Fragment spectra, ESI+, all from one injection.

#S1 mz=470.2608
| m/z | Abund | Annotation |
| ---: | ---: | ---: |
| 340.1693 | 54 |  |
| 339.1662 | 380 | C15H23N4O5+ |
| 311.1726 | 37 |  |
| 260.1602 | 81 | C11H22N3O4+ |
| 245.1858 | 34 |  |
| 244.1371 | 49 |  |
| 243.1338 | 433 | C11H19N2O4+ |
| 242.1498 | 314 | C11H20N3O3+ |
| 229.1550 | 68 | C11H21N2O3+ |
| 228.1339 | 65 | C10H18N3O3+ |
| 211.1077 | 251 | C10H15N2O3+ |
| 206.1177 | 34 |  |
| 198.1317 | 38 |  |
| 197.1286 | 202 | C10H17N2O2+ |
| 184.1164 | 75 |  |
| 183.1130 | 541 | C9H15N2O2+ |
| 180.1020 | 34 |  |
| 177.0550 | 38 |  |
| 155.1178 | 35 |  |
| 132.1021 | 148 | C6H14NO2+ |
| 129.0659 | 85 | C5H9N2O2+ |
| 120.0809 | 82 | C8H10N+ |
| 101.0710 | 999 | C4H9N2O+ |
| 86.0965 | 340 | C5H12N+ |
| 84.0808 | 61 | C5H10N+ |
| 84.0444 | 555 | C4H6NO+ |
| 72.0810 | 201 | C4H10N+ |
| 70.0653 | 135 | C4H8N+ |
Annotation: Likely formula C21H35N5O7 ([M+H]+, ion C21H36N5O7+). Class: Polypeptides. Eluted at 2.8 min.

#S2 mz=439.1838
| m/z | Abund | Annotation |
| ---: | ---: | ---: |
| 439.1838 | 999 | C22H28N2NaO6+ (precursor) |
| 342.1458 | 208 |  |
| 267.7317 | 34 |  |
| 215.1392 | 123 | C10H19N2O3+ |
| 213.1244 | 32 |  |
| 203.0815 | 69 | C11H11N2O2+ |
| 156.0764 | 41 |  |
| 153.8600 | 35 |  |
| 147.0445 | 38 | C9H7O2+ |
| 136.0759 | 64 | C8H10NO+ |
| 132.1019 | 34 | C6H14NO2+ |
| 130.0867 | 31 | C6H12NO2+ |
| 130.0502 | 32 | C5H8NO3+ |
| 129.1024 | 32 | C6H13N2O+ |
| 129.0658 | 45 | C5H9N2O2+ |
| 120.0809 | 102 | C8H10N+ |
| 116.0707 | 92 | C5H10NO2+ |
| 110.0712 | 97 |  |
| 104.0528 | 57 |  |
| 91.8901 | 42 |  |
| 87.0994 | 36 |  |
| 86.0965 | 246 | C5H12N+ |
| 84.0808 | 116 | C5H10N+ |
| 84.0444 | 36 | C4H6NO+ |
| 74.0603 | 35 | C3H8NO+ |
| 72.0810 | 118 | C4H10N+ |
| 70.0653 | 143 | C4H8N+ |
| 56.0499 | 37 | C3H6N+ |
Annotation: Likely formula C22H28N2O6 ([M+Na]+, ion C22H28N2NaO6+). Another ion of the same compound would help confirm this. Eluted at 2.7 min.

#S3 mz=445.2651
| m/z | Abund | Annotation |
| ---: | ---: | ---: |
| 300.1704 | 60 | C17H22N3O2+ |
| 272.1751 | 96 |  |
| 255.1492 | 54 |  |
| 245.1862 | 45 | C12H25N2O3+ |
| 231.1704 | 87 | C11H23N2O3+ |
| 228.1341 | 127 | C10H18N3O3+ |
| 219.1339 | 85 | C9H19N2O4+ |
| 215.1025 | 62 | C9H15N2O4+ |
| 201.1235 | 75 | C9H17N2O3+ |
| 201.0874 | 43 | C8H13N2O4+ |
| 200.1393 | 356 | C9H18N3O2+ |
| 187.1079 | 139 | C8H15N2O3+ |
| 183.1127 | 87 | C9H15N2O2+ |
| 173.1287 | 80 | C8H17N2O2+ |
| 173.0926 | 48 | C7H13N2O3+ |
| 170.0602 | 45 | C11H8NO+ |
| 159.0916 | 106 | C10H11N2+ |
| 155.1181 | 64 | C8H15N2O+ |
| 141.1025 | 77 | C7H13N2O+ |
| 136.0761 | 68 | C8H10NO+ |
| 132.1022 | 68 | C6H14NO2+ |
| 130.0656 | 45 | C9H8N+ |
| 129.1025 | 47 | C6H13N2O+ |
| 120.0810 | 51 | C8H10N+ |
| 86.0964 | 999 | C5H12N+ |
| 84.0809 | 60 | C5H10N+ |
| 72.0810 | 268 | C4H10N+ |
| 70.0654 | 90 | C4H8N+ |
Annotation: Likely formula C20H36N4O7 ([M+H]+, ion C20H37N4O7+). Eluted at 2.6 min.

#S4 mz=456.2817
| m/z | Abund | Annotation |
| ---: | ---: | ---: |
| 454.7183 | 78 |  |
| 433.2438 | 71 |  |
| 422.1599 | 94 |  |
| 369.1337 | 81 |  |
| 327.2007 | 90 |  |
| 303.1697 | 95 |  |
| 247.1084 | 74 | C13H15N2O3+ |
| 230.1585 | 101 |  |
| 229.1545 | 990 | C11H21N2O3+ |
| 228.1339 | 242 | C10H18N3O3+ |
| 200.1395 | 282 | C9H18N3O2+ |
| 195.0768 | 239 | C9H11N2O3+ |
| 186.1239 | 290 | C8H16N3O2+ |
| 183.1130 | 90 | C9H15N2O2+ |
| 180.1025 | 158 | C10H14NO2+ |
| 159.0918 | 86 | C10H11N2+ |
| 155.1181 | 111 | C8H15N2O+ |
| 136.0760 | 93 | C8H10NO+ |
| 129.1024 | 89 | C6H13N2O+ |
| 120.0810 | 347 | C8H10N+ |
| 116.0706 | 150 | C5H10NO2+ |
| 114.0665 | 86 | C4H8N3O+ |
| 110.0714 | 105 | C5H8N3+ |
| 86.0964 | 999 | C5H12N+ |
| 85.9440 | 72 |  |
| 84.0809 | 131 | C5H10N+ |
| 72.0810 | 352 | C4H10N+ |
| 70.0653 | 807 | C4H8N+ |
Annotation: Likely formula C21H37N5O6 ([M+H]+, ion C21H38N5O6+). Eluted at 2.8 min.

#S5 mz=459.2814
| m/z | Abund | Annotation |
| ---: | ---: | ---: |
| 432.9598 | 31 |  |
| 353.1015 | 43 |  |
| 342.2021 | 70 | C16H28N3O5+ |
| 293.1854 | 46 | C16H25N2O3+ |
| 267.1154 | 122 |  |
| 231.1700 | 244 | C11H23N2O3+ |
| 230.1214 | 59 |  |
| 229.1182 | 444 | C10H17N2O4+ |
| 222.0944 | 33 |  |
| 206.1179 | 74 | C12H16NO2+ |
| 202.1275 | 55 |  |
| 201.1236 | 730 | C9H17N2O3+ |
| 193.0502 | 33 |  |
| 183.1130 | 55 | C9H15N2O2+ |
| 180.1015 | 31 |  |
| 162.0911 | 47 | C10H12NO+ |
| 136.0759 | 95 | C8H10NO+ |
| 130.1228 | 67 | C7H16NO+ |
| 123.0439 | 32 |  |
| 120.0809 | 46 | C8H10N+ |
| 104.0530 | 50 |  |
| 89.0597 | 37 |  |
| 87.0997 | 54 |  |
| 86.0964 | 999 | C5H12N+ |
| 84.0808 | 88 | C5H10N+ |
| 72.0810 | 257 | C4H10N+ |
| 70.0654 | 98 | C4H8N+ |
| 56.0499 | 41 | C3H6N+ |
Annotation: Likely formula C21H38N4O7 ([M+H]+, ion C21H39N4O7+). Eluted at 2.9 min.
Candidates for C21H38N4O7 [M+H]+, with the chance of each: CC(C)CC(NC(=O)C(NC(=O)C(N)CCC(=O)O)C(C)C)C(=O)NC(C(=O)O)C(C)C (in silico): 0.16; other: 0.84

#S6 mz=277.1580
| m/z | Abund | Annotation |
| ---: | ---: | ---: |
| 277.1581 | 114 | C12H25N2O3S+ (precursor) |
| 260.1474 | 36 |  |
| 259.1437 | 207 |  |
| 247.1441 | 142 |  |
| 229.1546 | 77 | C11H21N2O3+ |
| 219.1130 | 119 |  |
| 217.1368 | 44 | C10H21N2OS+ |
| 180.1021 | 37 |  |
| 172.1154 | 34 |  |
| 147.1210 | 35 |  |
| 146.1177 | 613 | C7H16NO2+ |
| 136.0759 | 152 | C8H10NO+ |
| 132.1022 | 41 | C6H14NO2+ |
| 124.0759 | 332 | C7H10NO+ |
| 120.0809 | 330 | C8H10N+ |
| 106.0490 | 32 |  |
| 105.0562 | 47 |  |
| 104.0528 | 999 | C4H10NS+ |
| 97.0648 | 43 | C6H9O+ |
| 86.0964 | 378 | C5H12N+ |
| 74.0602 | 67 | C3H8NO+ |
| 72.0810 | 43 | C4H10N+ |
| 61.0110 | 97 | C2H5S+ |
| 56.0499 | 468 | C3H6N+ |
Annotation: Likely formula C12H24N2O3S ([M+H]+, ion C12H25N2O3S+). Eluted at 2.8 min.
Candidates for C12H24N2O3S [M+H]+, with the chance of each: COC(=O)C(CC(C)C)NC(=O)C(N)CCSC (in silico): 0.18; other: 0.82

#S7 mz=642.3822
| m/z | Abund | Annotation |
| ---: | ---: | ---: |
| 456.2820 | 72 | C21H38N5O6+ |
| 438.2707 | 199 |  |
| 420.2602 | 52 |  |
| 343.1974 | 274 |  |
| 326.1904 | 61 |  |
| 326.1708 | 105 | C15H24N3O5+ |
| 325.1869 | 445 |  |
| 308.1603 | 123 | C15H22N3O4+ |
| 307.1762 | 174 |  |
| 300.1917 | 93 | C14H26N3O4+ |
| 242.1498 | 485 | C11H20N3O3+ |
| 225.1233 | 334 | C11H17N2O3+ |
| 224.1393 | 129 | C11H18N3O2+ |
| 215.1391 | 55 | C10H19N2O3+ |
| 214.1551 | 277 | C10H20N3O2+ |
| 197.1287 | 262 | C10H17N2O2+ |
| 196.1448 | 270 | C10H18N3O+ |
| 188.1113 | 70 |  |
| 187.1443 | 62 | C9H19N2O2+ |
| 187.1079 | 999 | C8H15N2O3+ |
| 169.1336 | 60 | C9H17N2O+ |
| 129.0660 | 85 | C5H9N2O2+ |
| 101.0710 | 269 | C4H9N2O+ |
| 86.0965 | 798 | C5H12N+ |
| 84.0444 | 157 | C4H6NO+ |
| 83.0604 | 64 | C4H7N2+ |
| 74.0602 | 214 | C3H8NO+ |
| 70.0654 | 371 | C4H8N+ |
Annotation: Likely formula C29H51N7O9 ([M+H]+, ion C29H52N7O9+). Eluted at 2.8 min.

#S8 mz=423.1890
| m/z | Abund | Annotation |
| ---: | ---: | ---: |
| 423.1890 | 999 | C22H28N2NaO5+ (precursor) |
| 407.1302 | 100 |  |
| 406.1283 | 325 |  |
| 401.4722 | 48 |  |
| 365.0857 | 74 |  |
| 364.6998 | 52 |  |
| 364.0812 | 600 |  |
| 335.0545 | 65 |  |
| 310.1736 | 102 |  |
| 261.1602 | 66 | C15H21N2O2+ |
| 242.8494 | 48 |  |
| 233.1647 | 158 | C14H21N2O+ |
| 229.1537 | 65 |  |
| 229.1003 | 56 | C18H13+ |
| 220.9333 | 51 |  |
| 187.1082 | 49 | C8H15N2O3+ |
| 180.1016 | 72 | C10H14NO2+ |
| 166.0864 | 101 | C9H12NO2+ |
| 166.0687 | 71 |  |
| 136.0755 | 54 | C8H10NO+ |
| 130.0864 | 61 | C6H12NO2+ |
| 120.0809 | 245 | C8H10N+ |
| 116.0708 | 109 | C5H10NO2+ |
| 90.9765 | 63 |  |
| 86.0965 | 399 | C5H12N+ |
| 84.0808 | 154 | C5H10N+ |
| 72.0810 | 622 | C4H10N+ |
| 70.0654 | 106 | C4H8N+ |
Annotation: Likely formula C22H28N2O5 ([M+Na]+, ion C22H28N2NaO5+). Another ion of the same compound would help confirm this. Eluted at 2.9 min.

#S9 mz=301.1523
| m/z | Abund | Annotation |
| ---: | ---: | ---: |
| 301.1521 | 999 | C15H22N2NaO3+ (precursor) |
| 285.1235 | 69 |  |
| 283.1074 | 26 |  |
| 221.0810 | 14 |  |
| 189.1235 | 22 | C8H17N2O3+ |
| 189.0720 | 33 |  |
| 188.0684 | 438 | C9H11NNaO2+ |
| 180.1019 | 31 | C10H14NO2+ |
| 171.1127 | 40 | C8H15N2O2+ |
| 170.0599 | 33 |  |
| 162.0549 | 16 |  |
| 159.0918 | 95 | C10H11N2+ |
| 154.0839 | 77 | C6H13NNaO2+ |
| 144.0807 | 22 | C10H10N+ |
| 143.1180 | 180 | C7H15N2O+ |
| 142.0629 | 26 | C8H9NNa+ |
| 136.0757 | 20 | C8H10NO+ |
| 132.1020 | 50 | C6H14NO2+ |
| 132.0809 | 20 | C9H10N+ |
| 130.0652 | 14 |  |
| 124.0758 | 14 |  |
| 116.0707 | 47 | C5H10NO2+ |
| 114.0550 | 19 | C5H8NO2+ |
| 89.0595 | 27 |  |
| 86.0964 | 267 | C5H12N+ |
| 84.0808 | 24 | C5H10N+ |
| 72.0809 | 30 | C4H10N+ |
| 70.0653 | 43 | C4H8N+ |
Annotation: Likely formula C15H22N2O3 ([M+Na]+, ion C15H22N2NaO3+). Eluted at 2.6 min.

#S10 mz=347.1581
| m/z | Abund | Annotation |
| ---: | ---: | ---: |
| 347.1578 | 999 | C16H24N2NaO5+ (precursor) |
| 222.0736 | 134 | C9H13NNaO4+ |
| 215.1395 | 56 | C10H19N2O3+ |
| 204.0633 | 264 | C9H11NNaO3+ |
| 201.1239 | 39 | C9H17N2O3+ |
| 188.0707 | 37 | C11H10NO2+ |
| 187.1445 | 134 | C9H19N2O2+ |
| 180.1015 | 37 | C10H14NO2+ |
| 173.1285 | 173 | C8H17N2O2+ |
| 167.0816 | 115 | C8H11N2O2+ |
| 148.1120 | 51 | C10H14N+ |
| 148.0737 | 41 | C7H11NNaO+ |
| 146.1177 | 61 | C7H16NO2+ |
| 136.0763 | 41 | C8H10NO+ |
| 132.1022 | 52 | C6H14NO2+ |
| 130.0866 | 58 | C6H12NO2+ |
| 124.0757 | 37 | C7H10NO+ |
| 121.0650 | 70 | C8H9O+ |
| 120.0811 | 41 | C8H10N+ |
| 116.0706 | 52 | C5H10NO2+ |
| 101.0709 | 44 | C4H9N2O+ |
| 100.0757 | 37 | C5H10NO+ |
| 86.0965 | 265 | C5H12N+ |
| 84.0809 | 153 | C5H10N+ |
| 81.0699 | 41 | C6H9+ |
| 74.0602 | 34 | C3H8NO+ |
| 72.0811 | 85 | C4H10N+ |
| 70.0654 | 150 | C4H8N+ |
Annotation: The ion is C16H24N2NaO5+. Another ion of the same compound would help confirm this. Eluted at 2.7 min.

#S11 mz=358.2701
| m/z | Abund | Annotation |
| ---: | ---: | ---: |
| 263.1398 | 36 |  |
| 255.1499 | 33 |  |
| 227.1749 | 106 | C12H23N2O2+ |
| 212.1089 | 91 |  |
| 211.1054 | 869 |  |
| 200.1839 | 68 |  |
| 199.1807 | 379 | C11H23N2O+ |
| 196.1336 | 34 |  |
| 189.0720 | 40 |  |
| 188.0685 | 423 |  |
| 185.0714 | 50 |  |
| 159.0915 | 70 | C10H11N2+ |
| 132.1020 | 80 | C6H14NO2+ |
| 130.0654 | 73 | C9H8N+ |
| 116.0708 | 55 | C5H10NO2+ |
| 114.0916 | 31 |  |
| 107.0493 | 30 |  |
| 99.0440 | 31 |  |
| 98.0213 | 42 |  |
| 91.8915 | 53 |  |
| 87.0996 | 65 |  |
| 86.0964 | 999 | C5H12N+ |
| 84.0808 | 116 | C5H10N+ |
| 72.0809 | 84 | C4H10N+ |
| 70.0654 | 128 | C4H8N+ |
| 69.0701 | 78 | C5H9+ |
| 60.0812 | 221 | C3H10N+ |
Annotation: Likely formula C18H35N3O4 ([M+H]+, ion C18H36N3O4+). Eluted at 2.8 min.

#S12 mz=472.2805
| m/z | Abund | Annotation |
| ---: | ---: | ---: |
| 472.2801 | 475 | C26H38N3O5+ (precursor) |
| 455.2534 | 56 | C26H35N2O5+ |
| 324.2279 | 47 | C17H30N3O3+ |
| 307.2014 | 64 | C17H27N2O3+ |
| 306.2172 | 71 | C17H28N3O2+ |
| 294.2171 | 52 | C16H28N3O2+ |
| 277.1908 | 77 | C16H25N2O2+ |
| 276.2067 | 67 | C16H26N3O+ |
| 250.1436 | 57 | C14H20NO3+ |
| 237.1313 | 112 |  |
| 236.1279 | 795 | C13H18NO3+ |
| 235.1439 | 166 | C13H19N2O2+ |
| 223.1438 | 36 |  |
| 220.1329 | 61 | C13H18NO2+ |
| 207.1210 | 127 |  |
| 206.1176 | 976 | C12H16NO2+ |
| 205.1336 | 183 | C12H17N2O+ |
| 179.0703 | 59 | C10H11O3+ |
| 149.0597 | 57 | C9H9O2+ |
| 137.0598 | 197 | C8H9O2+ |
| 112.1121 | 78 | C7H14N+ |
| 107.0491 | 146 | C7H7O+ |
| 100.0756 | 64 | C5H10NO+ |
| 73.0843 | 37 |  |
| 72.0810 | 999 | C4H10N+ |
Annotation: Likely formula C26H37N3O5 ([M+H]+, ion C26H38N3O5+). Eluted at 2.7 min.
Candidates for C26H37N3O5 [M+H]+, with the chance of each: COc1cc(CCC(=O)NCCCN(CCCCN)C(=O)CCc2ccc(O)cc2)ccc1O (in silico): 0.12; COc1cc(CCC(=O)N(CCCCN)CCCNC(=O)CCc2ccc(O)cc2)ccc1O (in silico): 0.05; other: 0.83

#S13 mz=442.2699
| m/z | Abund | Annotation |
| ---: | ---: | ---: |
| 442.2696 | 406 | C25H36N3O4+ (precursor) |
| 425.2428 | 47 | C25H33N2O4+ |
| 294.2172 | 53 | C16H28N3O2+ |
| 277.1909 | 73 | C16H25N2O2+ |
| 276.2068 | 79 | C16H26N3O+ |
| 251.1024 | 43 | C12H15N2O4+ |
| 220.1330 | 84 | C13H18NO2+ |
| 207.1210 | 123 |  |
| 206.1176 | 999 | C12H16NO2+ |
| 205.1336 | 182 | C12H17N2O+ |
| 149.0597 | 58 | C9H9O2+ |
| 112.1120 | 41 | C7H14N+ |
| 107.0491 | 136 | C7H7O+ |
| 72.0810 | 523 | C4H10N+ |
| 70.0654 | 41 | C4H8N+ |
Annotation: Likely formula C25H35N3O4 ([M+H]+, ion C25H36N3O4+). Eluted at 2.7 min.
Candidates for C25H35N3O4 [M+H]+, with the chance of each: NCCCCN(CCCNC(=O)CCc1ccc(O)cc1)C(=O)CCc1ccc(O)cc1 (in silico): 0.17; O=C(CCc1ccc(O)cc1)NCCCCNCCCNC(=O)CCc1ccc(O)cc1 (in silico): 0.03; other: 0.80

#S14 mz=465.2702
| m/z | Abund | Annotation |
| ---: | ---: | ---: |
| 277.1177 | 62 | C14H17N2O4+ |
| 265.1543 | 73 | C14H21N2O3+ |
| 263.1024 | 66 | C13H15N2O4+ |
| 249.1231 | 168 | C13H17N2O3+ |
| 244.0582 | 67 |  |
| 235.1077 | 343 | C12H15N2O3+ |
| 231.1704 | 246 | C11H23N2O3+ |
| 215.1395 | 87 | C10H19N2O3+ |
| 208.1162 | 78 |  |
| 207.1128 | 429 | C11H15N2O2+ |
| 201.1237 | 101 | C9H17N2O3+ |
| 189.1237 | 58 | C8H17N2O3+ |
| 180.1023 | 81 | C10H14NO2+ |
| 159.0920 | 98 | C10H11N2+ |
| 136.0759 | 452 | C8H10NO+ |
| 132.1021 | 108 | C6H14NO2+ |
| 121.0842 | 59 |  |
| 120.0809 | 999 | C8H10N+ |
| 116.0706 | 150 | C5H10NO2+ |
| 110.0714 | 66 | C5H8N3+ |
| 104.0528 | 77 |  |
| 102.0550 | 62 | C4H8NO2+ |
| 91.8927 | 59 |  |
| 86.0964 | 791 | C5H12N+ |
| 84.0809 | 137 | C5H10N+ |
| 72.0810 | 670 | C4H10N+ |
| 70.0654 | 216 | C4H8N+ |
| 56.0500 | 60 | C3H6N+ |
Annotation: Likely formula C23H36N4O6 ([M+H]+, ion C23H37N4O6+). Eluted at 2.7 min.

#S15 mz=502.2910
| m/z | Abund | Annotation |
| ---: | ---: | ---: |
| 502.2907 | 175 | C27H40N3O6+ (precursor) |
| 324.2280 | 55 | C17H30N3O3+ |
| 307.2017 | 78 | C17H27N2O3+ |
| 306.2173 | 76 | C17H28N3O2+ |
| 253.1544 | 37 |  |
| 250.1436 | 68 | C14H20NO3+ |
| 237.1314 | 138 |  |
| 236.1280 | 999 | C13H18NO3+ |
| 235.1439 | 196 | C13H19N2O2+ |
| 179.0703 | 90 | C10H11O3+ |
| 137.0599 | 253 | C8H9O2+ |
| 112.1121 | 52 | C7H14N+ |
| 100.0756 | 50 | C5H10NO+ |
| 72.0810 | 633 | C4H10N+ |
Annotation: Likely formula C27H39N3O6 ([M+H]+, ion C27H40N3O6+). Class: Phenols. Eluted at 2.7 min.
Candidates for C27H39N3O6 [M+H]+, with the chance of each: COc1cc(CCC(=O)NCCCCNCCCNC(=O)CCc2ccc(O)c(OC)c2)ccc1O (in silico): 0.16; COc1ccc(CCC(=O)NCCCCNCCCNC(=O)CCc2ccc(OC)c(O)c2)cc1O (in silico): 0.03; other: 0.81

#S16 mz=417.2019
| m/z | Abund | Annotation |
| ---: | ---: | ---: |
| 417.2014 | 226 | C22H29N2O6+ (precursor) |
| 254.1579 | 107 |  |
| 253.1544 | 760 | C13H21N2O3+ |
| 237.1314 | 133 |  |
| 236.1279 | 999 | C13H18NO3+ |
| 235.1439 | 45 | C13H19N2O2+ |
| 165.0546 | 193 | C9H9O3+ |
| 123.0441 | 234 | C7H7O2+ |
| 86.0964 | 65 | C5H12N+ |
| 72.0810 | 506 | C4H10N+ |
Annotation: Likely formula C22H28N2O6 ([M+H]+, ion C22H29N2O6+). Eluted at 2.7 min.
Candidates for C22H28N2O6 [M+H]+, with the chance of each: O=C(CCc1ccc(O)c(O)c1)NCCCCNC(=O)CCc1ccc(O)c(O)c1 (in silico): 0.20; O=C(CCc1ccc(O)cc1O)NCCCCNC(=O)CCc1ccc(O)cc1O: 0.04; other: 0.76

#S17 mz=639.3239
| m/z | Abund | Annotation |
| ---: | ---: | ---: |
| 440.2181 | 72 |  |
| 341.1703 | 111 | C16H25N2O6+ |
| 331.1862 | 173 | C15H27N2O6+ |
| 323.1599 | 338 | C16H23N2O5+ |
| 313.1755 | 305 | C15H25N2O5+ |
| 297.1443 | 109 | C14H21N2O5+ |
| 296.1687 | 99 |  |
| 295.1650 | 590 | C15H23N2O4+ |
| 293.1492 | 216 | C15H21N2O4+ |
| 279.1338 | 260 | C14H19N2O4+ |
| 269.1493 | 139 | C13H21N2O4+ |
| 265.1545 | 420 | C14H21N2O3+ |
| 264.1424 | 117 |  |
| 263.1388 | 791 | C14H19N2O3+ |
| 261.1232 | 83 | C14H17N2O3+ |
| 251.1388 | 350 | C13H19N2O3+ |
| 249.1232 | 83 | C13H17N2O3+ |
| 221.1283 | 238 | C12H17N2O2+ |
| 218.1023 | 145 | C9H16NO5+ |
| 215.1389 | 75 | C10H19N2O3+ |
| 200.0920 | 192 | C9H14NO4+ |
| 187.1443 | 176 | C9H19N2O2+ |
| 169.1337 | 120 | C9H17N2O+ |
| 166.0498 | 71 | C8H8NO3+ |
| 120.0809 | 627 | C8H10N+ |
| 116.0707 | 999 | C5H10NO2+ |
| 86.0964 | 301 | C5H12N+ |
| 70.0654 | 126 | C4H8N+ |
Annotation: Likely formula C30H46N4O11 ([M+H]+, ion C30H47N4O11+). Eluted at 2.8 min.
Candidates for C30H46N4O11 [M+H]+, with the chance of each: CC(C)CC(NC(=O)C(NCC(=O)C(O)C(O)C(O)CO)C(C)O)C(=O)NC(Cc1ccccc1)C(=O)N1CCCC1C(=O)O (in silico): 0.18; other: 0.82

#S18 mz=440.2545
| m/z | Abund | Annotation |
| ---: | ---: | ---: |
| 440.2540 | 579 | C25H34N3O4+ (precursor) |
| 423.2277 | 77 | C25H31N2O4+ |
| 320.1973 | 43 | C17H26N3O3+ |
| 295.2204 | 50 |  |
| 294.2175 | 388 | C16H28N3O2+ |
| 292.2022 | 63 | C16H26N3O2+ |
| 277.1907 | 213 | C16H25N2O2+ |
| 276.2078 | 41 | C16H26N3O+ |
| 275.1752 | 53 | C16H23N2O2+ |
| 274.1912 | 124 | C16H24N3O+ |
| 229.1549 | 193 | C11H21N2O3+ |
| 223.1442 | 93 | C12H19N2O2+ |
| 220.1332 | 80 | C13H18NO2+ |
| 207.1211 | 62 |  |
| 206.1177 | 654 | C12H16NO2+ |
| 205.1335 | 42 | C12H17N2O+ |
| 205.1055 | 95 |  |
| 204.1021 | 876 | C12H14NO2+ |
| 203.1181 | 170 | C12H15N2O+ |
| 148.0475 | 100 |  |
| 147.0442 | 999 | C9H7O2+ |
| 119.0493 | 48 | C8H7O+ |
| 112.1121 | 54 | C7H14N+ |
| 107.0493 | 45 | C7H7O+ |
| 86.0965 | 152 | C5H12N+ |
| 84.0808 | 72 | C5H10N+ |
| 72.0810 | 692 | C4H10N+ |
| 70.0654 | 227 | C4H8N+ |
Annotation: Likely formula C25H33N3O4 ([M+H]+, ion C25H34N3O4+). Eluted at 2.8 min.
Candidates for C25H33N3O4 [M+H]+, with the chance of each: O=C(C=Cc1ccc(O)cc1)NCCCNCCCCNC(=O)CCc1ccc(O)cc1 (in silico): 0.09; NCCCCN(CCCNC(=O)C=Cc1ccc(O)cc1)C(=O)CCc1ccc(O)cc1 (in silico): 0.03; other: 0.88

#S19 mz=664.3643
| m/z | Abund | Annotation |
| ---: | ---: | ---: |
| 645.9059 | 62 |  |
| 450.2686 | 67 |  |
| 406.2419 | 66 |  |
| 337.1844 | 97 |  |
| 319.1398 | 79 |  |
| 293.1581 | 51 | C12H22N4NaO3+ |
| 223.1081 | 56 | C11H15N2O3+ |
| 180.0016 | 46 | C4H3N3NaO4+ |
| 177.1022 | 53 | C10H13N2O+ |
| 172.0718 | 140 | C6H10N3O3+ |
| 143.1182 | 145 | C7H15N2O+ |
| 136.0759 | 109 | C8H10NO+ |
| 129.1023 | 54 | C6H13N2O+ |
| 120.0810 | 378 | C8H10N+ |
| 116.0707 | 50 | C5H10NO2+ |
| 110.0715 | 79 | C5H8N3+ |
| 97.0361 | 47 |  |
| 91.8924 | 58 |  |
| 91.8900 | 69 |  |
| 87.0996 | 55 |  |
| 87.0552 | 76 | C3H7N2O+ |
| 86.0965 | 999 | C5H12N+ |
| 84.0809 | 100 | C5H10N+ |
| 72.0810 | 200 | C4H10N+ |
| 70.9805 | 40 |  |
| 70.0653 | 268 | C4H8N+ |
Annotation: Likely formula C29H51N7O9 ([M+Na]+, ion C29H51N7NaO9+). Another ion of the same compound would help confirm this. Eluted at 2.8 min.

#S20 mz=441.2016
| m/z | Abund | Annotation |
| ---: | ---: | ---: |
| 441.2017 | 484 | C24H29N2O6+ (precursor) |
| 425.1780 | 100 |  |
| 424.1745 | 272 | C24H26NO6+ |
| 396.3108 | 152 |  |
| 317.1491 | 377 | C17H21N2O4+ |
| 312.2530 | 101 |  |
| 299.1391 | 272 | C17H19N2O3+ |
| 294.2428 | 82 |  |
| 289.1263 | 98 |  |
| 288.1229 | 445 | C16H18NO4+ |
| 287.1148 | 70 |  |
| 249.1597 | 245 | C14H21N2O2+ |
| 246.0762 | 126 | C13H12NO4+ |
| 234.0760 | 84 | C12H12NO4+ |
| 231.1703 | 219 |  |
| 213.1600 | 172 | C11H21N2O2+ |
| 206.1174 | 87 | C12H16NO2+ |
| 185.1651 | 202 | C10H21N2O+ |
| 183.1498 | 77 | C10H19N2O+ |
| 175.0757 | 102 | C11H11O2+ |
| 138.0631 | 70 |  |
| 137.0599 | 999 | C8H9O2+ |
| 136.0760 | 406 | C8H10NO+ |
| 120.0810 | 409 | C8H10N+ |
| 86.0965 | 681 | C5H12N+ |
| 84.0808 | 190 | C5H10N+ |
| 72.0810 | 434 | C4H10N+ |
| 70.0654 | 230 | C4H8N+ |
Annotation: The ion is C24H29N2O6+. Eluted at 3.0 min.

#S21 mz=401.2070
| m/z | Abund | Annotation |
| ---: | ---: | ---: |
| 401.2055 | 382 | C22H29N2O5+ (precursor) |
| 301.1522 | 43 |  |
| 287.1362 | 61 |  |
| 254.1579 | 106 |  |
| 253.1544 | 771 | C13H21N2O3+ |
| 245.1858 | 36 |  |
| 238.1630 | 120 |  |
| 237.1596 | 723 | C13H21N2O2+ |
| 237.1319 | 141 |  |
| 236.1280 | 995 | C13H18NO3+ |
| 235.1439 | 66 | C13H19N2O2+ |
| 221.1365 | 141 |  |
| 220.1331 | 999 | C13H18NO2+ |
| 219.1492 | 59 | C13H19N2O+ |
| 188.0684 | 48 |  |
| 175.0753 | 42 | C11H11O2+ |
| 165.0547 | 210 | C9H9O3+ |
| 149.0597 | 116 | C9H9O2+ |
| 143.1180 | 34 |  |
| 129.1024 | 84 | C6H13N2O+ |
| 123.0441 | 243 | C7H7O2+ |
| 107.0491 | 266 | C7H7O+ |
| 86.0964 | 257 | C5H12N+ |
| 73.0844 | 38 |  |
| 72.0810 | 974 | C4H10N+ |
| 70.0653 | 43 | C4H8N+ |
Annotation: Likely formula C22H28N2O5 ([M+H]+, ion C22H29N2O5+). Eluted at 2.8 min.
Candidates for C22H28N2O5 [M+H]+, with the chance of each: O=C(CCc1ccc(O)cc1)NCCCCNC(=O)CCc1ccc(O)c(O)c1 (in silico): 0.21; other: 0.79

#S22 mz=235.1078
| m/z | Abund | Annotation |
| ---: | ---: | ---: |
| 235.1077 | 999 | C12H15N2O3+ (precursor) |
| 218.1006 | 86 |  |
| 217.0971 | 651 | C12H13N2O2+ |
| 192.0851 | 47 |  |
| 191.0817 | 446 | C10H11N2O2+ |
| 189.1024 | 107 | C11H13N2O+ |
| 173.0710 | 26 | C10H9N2O+ |
| 161.1073 | 24 |  |
| 147.0918 | 105 | C9H11N2+ |
Annotation: The ion is C12H15N2O3+. Eluted at 2.8 min.

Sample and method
Organism: Homo sapiens
Acquired on: Q Exactive
Preparation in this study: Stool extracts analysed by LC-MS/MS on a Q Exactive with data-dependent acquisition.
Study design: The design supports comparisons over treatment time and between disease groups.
Run details: clinical group: Crohn's disease; material: feces; time: week 3
Dataset: Untargeted Metabolomics Samples UCSD
Tags: untargeted metabolomics, LCMS
Accession: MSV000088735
